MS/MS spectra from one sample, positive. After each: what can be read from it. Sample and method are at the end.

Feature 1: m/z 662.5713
171.118; 2
203.179; 7 C15H23+
269.226; 11 C20H29+
287.237; 18 C20H31O+
341.305; 100 C21H41O3+
361.273; 19 C23H37O3+
627.532; 32 C41H71O4+ (H2O + NH3 lost)
645.545; 38 C41H73O5+ (NH3 lost)
662.569; 96 C41H76NO5+ precursor
Annotation: Level 3: DG 18:0_20:4 | C41H72O5 | [M+NH4]+. Eluted at 484 s.

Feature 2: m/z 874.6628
184.072; 11 C5H15NO4P+
689.639; 1
787.662; 6
815.577; 2
815.702; 1
816.695; 19
843.649; 1
844.654; 1
874.666; 100 C52H93NO7P+ precursor
Annotation: Lipid: PC O-44:7 (C52H92NO7P, [M+H]+). Eluted at 486 s.

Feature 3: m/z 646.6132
250.252; 2
262.253; 26 C18H32N+
264.268; 11 C18H34N+
280.262; 5
610.590; 11 C42H76NO+ (2 H2O lost)
628.602; 100 C42H78NO2+ (H2O lost)
646.613; 29 C42H80NO3+ precursor
Annotation: Likely formula C42H79NO3 ([M+H]+, ion C42H80NO3+). Likely class: Sphingolipids. Eluted at 487 s.

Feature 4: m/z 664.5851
337.275; 21 C21H37O3+
339.290; 30 C21H39O3+
365.304; 31 C23H41O3+
367.321; 26 C23H43O3+
552.331; 3
608.383; 3
629.549; 100 C41H73O4+ (H2O + NH3 lost)
647.556; 27
664.586; 94 C41H78NO5+ precursor
Annotation: Level 3: DG 38:3 | C41H74O5 | [M+NH4]+. Eluted at 487 s.

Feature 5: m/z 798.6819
184.073; 13 C9H12O4+•
250.251; 2
264.268; 17 C18H34N+
282.281; 2
391.285; 5 C24H39O4+
588.601; 2
600.605; 10 C41H78NO+ (C6H14O7 lost)
618.619; 45 C41H80NO2+ (C6H12O6 lost)
636.631; 6 C41H82NO3+ (C6H10O5 lost)
742.535; 9
780.672; 100 C47H90NO7+ (H2O lost)
787.660; 2
Annotation: Likely formula C47H91NO8 ([M+H]+, ion C47H92NO8+). Eluted at 489 s.

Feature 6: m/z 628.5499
183.174; 4
383.316; 12 C23H43O4+
411.347; 100 C25H47O4+
439.378; 53 C27H51O4+ (C10H23NO2 lost)
467.410; 9 C29H55O4+ (C8H19NO2 lost)
628.551; 80 C37H74NO6+ precursor
Annotation: Lipid: TG 34:0 (C37H70O6, [M+NH4]+). Eluted at 492 s.

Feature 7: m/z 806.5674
143.156; 1
184.072; 10 C5H15NO4P+
185.081; 1 C9H13O4+
551.513; 1
623.503; 2
681.295; 1
746.600; 2
747.487; 4
763.537; 1
771.435; 1
771.651; 1
789.636; 1
789.664; 1
801.681; 1
802.685; 1
806.570; 100 C46H81NO8P+ precursor
Annotation: Level 3: PC 38:6 | C46H80NO8P | [M+H]+. Only the total of carbons and double bonds is known. Eluted at 500 s.

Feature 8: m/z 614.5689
313.274; 32 C19H37O3+
327.289; 14 C20H39O3+
341.305; 34 C21H41O3+
579.533; 100 C37H71O4+ (H2O + NH3 lost)
597.543; 5 C37H73O5+ (NH3 lost)
614.570; 34 C37H76NO5+ precursor
Annotation: diacylglycerol; DG 34:0; C37H72O5; [M+NH4]+. Eluted at 502 s.

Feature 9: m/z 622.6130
252.268; 5 C17H34N+
264.268; 50 C18H34N+
282.278; 8 C18H36NO+
574.595; 3
586.591; 12 C40H76NO+ (2 H2O lost)
604.601; 100 C40H78NO2+ (H2O lost)
622.612; 25 C40H80NO3+ precursor
Annotation: Head-group and chain ions give ceramide: Cer 18:1;O2/22:0, C40H79NO3, [M+H]+. Eluted at 505 s.

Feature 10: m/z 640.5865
339.289; 61 C21H39O3+
341.305; 63 C21H41O3+
605.550; 100 C39H73O4+ (H2O + NH3 lost)
623.558; 11 C39H75O5+ (NH3 lost)
640.587; 47 C39H78NO5+ precursor
Annotation: DG 18:0_18:1, C39H74O5, [M+NH4]+; diacylglycerol by its class-specific fragments. Eluted at 505 s.

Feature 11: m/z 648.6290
252.268; 5 C17H34N+
264.268; 42 C18H34N+
282.279; 8 C18H36NO+
600.606; 3
612.608; 13 C42H78NO+ (2 H2O lost)
630.618; 100 C42H80NO2+ (H2O lost)
648.628; 28 C42H82NO3+ precursor
Annotation: Fragments are those of a ceramide. Mass fits Cer 18:1;O2/24:1, C42H81NO3, as [M+H]+. Eluted at 507 s.

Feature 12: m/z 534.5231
88.115; 1
144.023; 1
252.270; 3 C17H34N+
264.269; 34 C18H34N+
270.279; 1
282.278; 4 C18H36NO+
294.278; 4 C19H36NO+
330.217; 1
331.213; 1
483.800; 1
504.509; 1
516.515; 17 C35H66NO+ (H2O lost)
517.419; 5
534.524; 100 C35H68NO2+ precursor
Annotation: Level 3: Cer 18:1;O2/17:0 | C35H69NO3 | [M+H-H2O]+. Eluted at 509 s.

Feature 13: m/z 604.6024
88.111; 1
224.237; 1 C15H30N+
236.237; 24 C16H30N+
252.268; 1 C17H34N+
254.246; 5
264.268; 15 C18H34N+
282.280; 2 C18H36NO+
340.354; 1
574.605; 1
586.598; 8
604.601; 100 C40H78NO2+ precursor
Annotation: The ion is C40H78NO2+. Likely class: Sphingolipids. Eluted at 510 s.

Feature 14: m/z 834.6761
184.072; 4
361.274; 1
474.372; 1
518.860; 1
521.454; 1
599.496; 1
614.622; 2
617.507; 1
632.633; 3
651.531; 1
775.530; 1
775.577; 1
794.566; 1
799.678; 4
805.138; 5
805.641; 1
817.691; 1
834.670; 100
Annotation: Not annotated. Eluted at 516 s.

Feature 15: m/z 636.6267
250.252; 2
252.269; 4 C17H34N+
264.269; 42 C18H34N+
282.279; 7 C18H36NO+
588.608; 3
600.608; 12 C41H78NO+ (2 H2O lost)
618.617; 100 C41H80NO2+ (H2O lost)
636.628; 26 C41H82NO3+ precursor
Annotation: Level 3: Cer 18:1;O2/23:0 | C41H81NO3 | [M+H]+. Eluted at 520 s.

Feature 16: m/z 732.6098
133.086; 1
155.142; 1
184.073; 4
257.214; 1
269.225; 2 C20H29+
287.240; 2
337.269; 2
411.345; 23 C25H47O4+
435.348; 2 C27H47O4+
489.394; 6 C31H53O4+
491.407; 5 C31H55O4+
515.406; 5
519.437; 1
543.436; 7
545.458; 3 C35H61O4+ (C10H21NO2 lost)
547.329; 3
715.588; 4 C45H79O6+ (NH3 lost)
732.609; 100 C45H82NO6+ precursor
Annotation: [M+NH4]+ of TG 42:4, C45H78O6 (rule-based lipid annotation). Eluted at 523 s.

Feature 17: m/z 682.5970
257.210; 2 C15H29O3+
381.301; 2 C23H41O4+
383.314; 29 C23H43O4+
409.331; 12 C25H45O4+
411.346; 2 C25H47O4+
437.359; 5
439.379; 24 C27H51O4+
465.392; 34 C29H53O4+
467.410; 2 C29H55O4+
493.428; 4 C31H57O4+ (C10H23NO2 lost)
495.442; 1
521.457; 16 C33H61O4+ (C8H19NO2 lost)
549.488; 4 C35H65O4+ (C6H15NO2 lost)
577.518; 11 C37H69O4+ (C4H11NO2 lost)
605.547; 1 C39H73O4+ (C2H7NO2 lost)
665.464; 3
665.577; 1
682.596; 100 C41H80NO6+ precursor
Annotation: [M+NH4]+ of TG 38:1, C41H76O6 (rule-based lipid annotation). Eluted at 528 s.

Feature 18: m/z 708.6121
59.063; 4
155.143; 1
183.174; 1
263.237; 2 C18H31O+
409.332; 3 C25H45O4+
411.347; 47 C25H47O4+
435.347; 2 C27H47O4+
439.378; 2 C27H51O4+
463.378; 9 C29H51O4+
491.410; 40 C31H55O4+
519.441; 40 C33H59O4+ (C10H23NO2 lost)
547.472; 10 C35H63O4+ (C8H19NO2 lost)
575.504; 2 C37H67O4+ (C6H15NO2 lost)
603.538; 1
632.637; 1
691.589; 1
708.614; 100 C43H82NO6+ precursor
Annotation: triacylglycerol; TG 40:2; C43H78O6; [M+NH4]+. Eluted at 531 s.

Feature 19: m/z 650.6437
252.268; 9 C17H34N+
264.268; 47 C18H34N+
282.279; 14 C18H36NO+
368.389; 4
602.623; 6 C41H80NO+ (CH4O2 lost)
614.622; 24 C42H80NO+ (2 H2O lost)
632.631; 100 C42H82NO2+ (H2O lost)
650.642; 26 C42H84NO3+ precursor
Annotation: Level 3: Cer 18:1;O2/24:0 | C42H83NO3 | [M+H]+. Eluted at 533 s.

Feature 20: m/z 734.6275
183.174; 3
257.212; 2
261.221; 6 C18H29O+
317.248; 2
435.346; 2
437.362; 3
439.379; 53 C27H51O4+
489.396; 3
517.426; 88 C33H57O4+
545.457; 3
601.519; 2
699.592; 5 C45H79O5+ (H2O + NH3 lost)
717.602; 12 C45H81O6+ (NH3 lost)
734.628; 100 C45H84NO6+ precursor
Annotation: [M+NH4]+ of TG 42:3, C45H80O6 (rule-based lipid annotation). Eluted at 536 s.

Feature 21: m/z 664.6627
264.269; 19 C18H34N+
278.284; 10 C19H36N+
282.279; 2
292.299; 8 C20H38N+
296.290; 2
628.642; 10 C43H82NO+ (2 H2O lost)
629.545; 3
629.624; 3
646.647; 100 C43H84NO2+ (H2O lost)
664.658; 27 C43H86NO3+ precursor
Annotation: Likely formula C43H85NO3 ([M+H]+, ion C43H86NO3+). Likely class: Sphingolipids. Eluted at 542 s.

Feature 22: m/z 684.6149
183.174; 5 C12H23O+
211.205; 2
411.347; 19 C25H47O4+
439.377; 73 C27H51O4+
467.408; 100 C29H55O4+
495.441; 21 C31H59O4+ (C10H23NO2 lost)
684.611; 40 C41H82NO6+ precursor
Annotation: Level 3: TG 38:0 | C41H78O6 | [M+NH4]+. Only the total of carbons and double bonds is known. Eluted at 543 s.

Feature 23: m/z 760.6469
184.073; 55
207.174; 2
257.211; 5 C15H29O3+
337.274; 5 C21H37O3+
439.377; 5 C27H51O4+
461.364; 6 C29H49O4+
463.377; 27 C29H51O4+
465.394; 12 C29H53O4+
517.424; 15 C33H57O4+
519.441; 100 C33H59O4+
521.456; 3
543.442; 27 C35H59O4+
545.459; 5 C35H61O4+
573.485; 3
599.500; 8 C39H67O4+ (C8H19NO2 lost)
601.522; 3
725.608; 3
743.619; 14 C47H83O6+ (NH3 lost)
Annotation: [M+NH4]+ of TG 44:4, C47H82O6 (rule-based lipid annotation). Eluted at 543 s.

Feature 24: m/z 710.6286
155.143; 2
183.174; 2
265.252; 3
411.347; 86 C25H47O4+
437.363; 3
439.379; 10 C27H51O4+
465.394; 13 C29H53O4+
493.425; 94 C31H57O4+
521.457; 89 C33H61O4+ (C10H23NO2 lost)
549.488; 15 C35H65O4+ (C8H19NO2 lost)
693.603; 3
710.628; 100 C43H84NO6+ precursor
Annotation: Level 3: TG 40:1 | C43H80O6 | [M+NH4]+. Eluted at 548 s.

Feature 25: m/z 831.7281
88.113; 7 C5H14N+
184.073; 82 C5H15NO4P+
185.076; 13
281.049; 6
352.220; 6
355.072; 22
429.094; 5
431.280; 5
601.511; 5 C34H70N2O4P+
602.521; 10
640.623; 5
711.554; 22
744.597; 6
753.575; 5
758.567; 15
771.585; 100
772.589; 12
814.667; 8
Annotation: Level 3: SM 43:0;O2 | C48H99N2O6P | [M+H]+. Eluted at 552 s.

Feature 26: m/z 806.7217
88.078; 1
88.113; 22
184.073; 9 C9H12O4+•
339.290; 1
343.257; 2
422.325; 1 C25H44NO4+
495.442; 4 C31H59O4+
519.443; 1
521.452; 1
547.474; 10 C35H63O4+
563.469; 1
575.501; 4 C37H67O4+
577.516; 1 C37H69O4+
603.532; 2 C39H71O4+
702.602; 13
789.651; 1
789.681; 1
806.720; 100 C50H96NO6+ precursor
Annotation: Level 4: C50H96NO6+. Eluted at 554 s.

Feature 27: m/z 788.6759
184.073; 4
337.273; 2 C21H37O3+
489.393; 19 C31H53O4+
491.409; 21 C31H55O4+
493.424; 9 C31H57O4+
517.422; 2 C33H57O4+
519.441; 1 C33H59O4+
521.458; 1 C33H61O4+
543.440; 4 C35H59O4+
545.455; 12 C35H61O4+
547.473; 15 C35H63O4+
571.469; 4 C37H63O4+
573.489; 1 C37H65O4+
599.501; 9 C39H67O4+ (C10H23NO2 lost)
601.518; 32 C39H69O4+ (C10H21NO2 lost)
753.640; 2 C49H85O5+ (H2O + NH3 lost)
771.649; 8 C49H87O6+ (NH3 lost)
788.671; 100 C49H90NO6+ precursor
Annotation: [M+NH4]+ of TG 46:4, C49H86O6 (rule-based lipid annotation). Only the total of carbons and double bonds is known. Eluted at 563 s.

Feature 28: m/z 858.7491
59.065; 1
88.113; 11
184.073; 2 C9H12O4+•
185.079; 1
547.473; 12 C35H63O4+
549.495; 1
575.501; 2 C37H67O4+
599.511; 2
601.522; 2 C39H69O4+
718.604; 2
763.513; 3
775.548; 2
793.553; 2
823.605; 1
841.686; 3
858.738; 100
Annotation: The ion is C54H100NO6+. Likely class: Glycerolipids. Eluted at 564 s.

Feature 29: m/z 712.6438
183.175; 2
411.345; 6 C25H47O4+
439.377; 70 C27H51O4+
467.409; 12 C29H55O4+
495.440; 77 C31H59O4+
523.473; 10 C33H63O4+ (C10H23NO2 lost)
551.500; 15
579.535; 2
712.641; 100 C43H86NO6+ precursor
Annotation: Lipid: TG 40:0 (C43H82O6, [M+NH4]+). Eluted at 568 s.

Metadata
Species: Homo sapiens
Clinical group: Sudden Infant Death Syndrome
Method: positive mode
Material: postmortem serum
Title: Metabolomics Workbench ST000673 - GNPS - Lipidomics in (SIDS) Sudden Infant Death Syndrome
Keywords: Metabolomics Workbench, ST000673, MS analysis
